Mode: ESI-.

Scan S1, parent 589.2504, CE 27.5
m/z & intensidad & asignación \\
589.2499 & 100 & C27H41O14- (precursor) \\
113.0245 & 30 & C5H5O3- \\
71.0138 & 28 & C3H3O2- \\
85.0295 & 27 & C4H5O2- \\
75.0087 & 26 & C2H3O3- \\
59.0138 & 22 & C2H3O2- \\
193.0352 & 15 & C6H9O7- \\
99.0089 & 11 & C4H3O3- \\
73.0294 & 10 & C3H5O2- \\
87.0087 & 9 & C3H3O3- \\
235.0459 & 8 & C8H11O8- \\
72.9931 & 8 & C2HO3- \\
173.0455 & 8 & C7H9O5- \\
101.0244 & 7 & C4H5O3- \\
Assignment: The ion is C27H41O14-. Confidence 0.99.

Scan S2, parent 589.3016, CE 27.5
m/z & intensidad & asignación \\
167.0349 & 100 & C8H7O4- \\
123.0452 & 38 & C7H7O2- \\
191.0350 & 21 & C10H7O4- \\
209.0453 & 9 & C10H9O5- \\
81.0346 & 7 & C5H5O- \\
125.0244 & 5 & C6H5O3- \\
589.3017 & 4 & C32H45O10- (precursor) \\
83.0138 & 3 &  \\
168.0384 & 3 &  \\
221.0454 & 3 &  \\
181.0506 & 2 &  \\
Assignment: Likely formula C32H46O10 ([M-H]-, ion C32H45O10-). Confidence 0.92.

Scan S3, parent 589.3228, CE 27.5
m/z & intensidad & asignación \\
293.2123 & 100 & C18H29O3- \\
61.9883 & 31 &  \\
59.0138 & 21 & C2H3O2- \\
253.0928 & 20 & C9H17O8- \\
275.2013 & 15 & C18H27O2- \\
235.1701 & 11 & C15H23O2- \\
294.2148 & 6 &  \\
71.0137 & 5 & C3H3O2- \\
89.0245 & 4 & C3H5O3- \\
101.0243 & 4 & C4H5O3- \\
125.0243 & 3 &  \\
113.0245 & 3 &  \\
169.0146 & 3 &  \\
71.0502 & 2 &  \\
Assignment: The ion is C29H49O12-. Confidence 0.97.

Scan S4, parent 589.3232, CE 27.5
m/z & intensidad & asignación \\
293.2123 & 100 & C18H29O3- \\
61.9883 & 42 &  \\
253.0928 & 24 & C9H17O8- \\
59.0138 & 19 & C2H3O2- \\
275.2007 & 13 &  \\
235.1700 & 8 & C15H23O2- \\
71.0140 & 7 & C3H3O2- \\
294.2151 & 7 &  \\
113.0972 & 6 & C7H13O- \\
171.1026 & 4 & C9H15O3- \\
89.0246 & 4 & C3H5O3- \\
125.0245 & 4 &  \\
101.0246 & 4 &  \\
54.9182 & 2 &  \\
Assignment: The ion is C29H49O12-. Confidence 0.97.

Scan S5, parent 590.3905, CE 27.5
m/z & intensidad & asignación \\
59.0138 & 100 & C2H3O2- \\
89.0244 & 72 & C3H5O3- \\
71.0138 & 59 & C3H3O2- \\
590.3909 & 57 & C30H56NO10- (precursor) \\
410.3271 & 46 & C24H44NO4- (C6H12O6 lost) \\
101.0244 & 42 & C4H5O3- \\
119.0350 & 40 & C4H7O4- \\
113.0244 & 20 & C5H5O3- \\
428.3363 & 19 &  \\
225.2225 & 13 & C15H29O- \\
61.9883 & 13 &  \\
179.0559 & 13 & C6H11O6- \\
85.0294 & 9 & C4H5O2- \\
126.0921 & 7 & C7H12NO- \\
Assignment: The ion is C30H56NO10-. Confidence 0.99.

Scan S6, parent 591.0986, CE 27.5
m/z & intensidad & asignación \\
591.0988 & 100 & C26H23O16- (precursor) \\
125.0245 & 94 & C6H5O3- \\
169.0142 & 67 & C7H5O5- \\
439.0877 & 17 & C19H19O12- (C7H4O4 lost) \\
313.0567 & 11 & C13H13O9- \\
123.0090 & 10 &  \\
107.0140 & 9 &  \\
124.0168 & 6 &  \\
168.0066 & 6 &  \\
151.0036 & 5 &  \\
139.0036 & 4 &  \\
140.0117 & 4 &  \\
295.0459 & 3 &  \\
237.0405 & 3 &  \\
Assignment: Likely formula C26H24O16 ([M-H]-, ion C26H23O16-). Confidence 0.99.
Candidates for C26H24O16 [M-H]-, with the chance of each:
  O=C(OC1C(Oc2cc(O)cc(O)c2)OC(CO)C(O)C1OC(=O)c1cc(O)c(O)c(O)c1)c1cc(O)c(O)c(O)c1 (in silico): 0.08
  O=C(OCC1OC(Oc2cc(O)cc(O)c2)C(OC(=O)c2cc(O)c(O)c(O)c2)C(O)C1O)c1cc(O)c(O)c(O)c1: 0.05
  other: 0.87

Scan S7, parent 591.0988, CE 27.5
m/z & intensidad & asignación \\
125.0245 & 100 & C6H5O3- \\
591.0997 & 89 & C26H23O16- (precursor) \\
169.0142 & 86 & C7H5O5- \\
135.0300 & 35 & C4H7O5- \\
313.0567 & 16 & C13H13O9- \\
287.0398 & 14 &  \\
439.0500 & 9 &  \\
107.0140 & 9 &  \\
439.0927 & 8 &  \\
123.0090 & 7 &  \\
75.0087 & 6 & C2H3O3- \\
177.0193 & 6 & C9H5O4- \\
465.0696 & 5 & C20H17O13- (C6H6O3 lost) \\
133.0145 & 4 & C4H5O5- \\
Assignment: Likely formula C26H24O16 ([M-H]-, ion C26H23O16-). Confidence 0.98.
Candidates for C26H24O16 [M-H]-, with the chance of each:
  O=C(OC1C(Oc2cc(O)cc(O)c2)OC(CO)C(O)C1OC(=O)c1cc(O)c(O)c(O)c1)c1cc(O)c(O)c(O)c1 (in silico): 0.08
  O=C(OCC1OC(Oc2cc(O)cc(O)c2)C(OC(=O)c2cc(O)c(O)c(O)c2)C(O)C1O)c1cc(O)c(O)c(O)c1: 0.05
  other: 0.87

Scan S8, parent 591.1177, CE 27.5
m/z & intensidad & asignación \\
169.0143 & 100 & C7H5O5- \\
125.0245 & 75 & C6H5O3- \\
591.1174 & 43 & C27H27O13S- (precursor) \\
511.1608 & 38 & C27H27O10- (SO3 lost) \\
439.1064 & 15 & C20H23O9S- (C7H4O4 lost) \\
107.0139 & 14 &  \\
96.9600 & 8 & HO4S- \\
311.0921 & 4 & C18H15O5- \\
512.1614 & 4 &  \\
326.1163 & 4 &  \\
170.0178 & 2 &  \\
183.0301 & 2 &  \\
Assignment: Likely formula C27H28O13S ([M-H]-, ion C27H27O13S-). Confidence 0.99.

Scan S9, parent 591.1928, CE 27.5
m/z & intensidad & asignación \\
267.0720 & 100 & C9H15O9- \\
335.0619 & 95 & C12H15O11- \\
59.0138 & 80 & C2H3O2- \\
125.0244 & 61 & C6H5O3- \\
255.1236 & 54 & C13H19O5- \\
153.0921 & 52 & C9H13O2- \\
113.0245 & 42 & C5H5O3- \\
85.0295 & 35 & C4H5O2- \\
71.0138 & 32 & C3H3O2- \\
291.0724 & 32 & C11H15O9- \\
279.1235 & 28 & C15H19O5- \\
138.0688 & 25 & C8H10O2-• \\
169.0143 & 24 & C7H5O5- \\
309.0836 & 24 & C11H17O10- \\
Assignment: Ion formula probably C25H35O16-. Confidence 0.83.

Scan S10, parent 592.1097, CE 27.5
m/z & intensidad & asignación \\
288.0877 & 100 & C15H14NO5- \\
151.0037 & 45 &  \\
136.0768 & 30 & C8H10NO- \\
123.0088 & 26 &  \\
440.0981 & 10 & C22H18NO9- (C7H4O4 lost) \\
139.0038 & 8 &  \\
169.0144 & 7 & C7H5O5- \\
289.0909 & 6 &  \\
125.0245 & 6 & C6H5O3- \\
141.0194 & 3 &  \\
59.0138 & 2 &  \\
106.0423 & 2 &  \\
Assignment: C29H22NO13- fits the precursor and fragments; [M-H]- of C29H23NO13. Structure not assigned.

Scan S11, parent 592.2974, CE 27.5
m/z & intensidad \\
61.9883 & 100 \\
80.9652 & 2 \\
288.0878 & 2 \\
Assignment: Precursor ion composition C27H46NO13-; no structure assigned.

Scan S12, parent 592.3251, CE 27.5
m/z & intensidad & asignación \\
518.2887 & 100 & C25H45NO8P- (C3H6O2 lost) \\
293.2120 & 50 & C18H29O3- \\
61.9883 & 38 &  \\
80.9651 & 27 &  \\
59.0138 & 24 & C2H3O2- \\
78.9590 & 24 & O3P- \\
169.0144 & 17 & C7H5O5- \\
79.9575 & 16 &  \\
125.0246 & 15 & C6H5O3- \\
288.0883 & 12 & C15H14NO5- \\
224.0706 & 11 & C7H15NO5P- \\
519.2898 & 9 &  \\
225.0073 & 9 &  \\
195.1388 & 8 & C12H19O2- \\
Assignment: The ion is C28H51NO10P-. Confidence 0.97.

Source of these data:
Source given for the study: Calliandra haematocephala
Instrument: Q Exactive
Title: Reference metabolome of Calliandra haematocephala, several tissues, redundant spectra removed
